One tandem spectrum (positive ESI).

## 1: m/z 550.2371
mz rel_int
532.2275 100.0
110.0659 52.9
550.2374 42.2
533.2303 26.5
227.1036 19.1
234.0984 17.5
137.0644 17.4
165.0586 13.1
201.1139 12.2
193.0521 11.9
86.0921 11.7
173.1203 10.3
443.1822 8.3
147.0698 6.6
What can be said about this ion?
Best formula C28H29F2N7O3 as [M+H]+; not identified further. RT 133 s.
Fragment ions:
165.0586 C4H7F2N4O+
532.2275 C28H28F2N7O2+ (H2O lost)
550.2374 C28H30F2N7O3+ precursor

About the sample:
Study organism: Escherichia coli
MS platform: maXis 4G
Medium: tryptic soy broth
Extract: solid-phase extraction, methanol eluate
Material: culture supernatant
Dataset: AMG Bloom Attack
MassIVE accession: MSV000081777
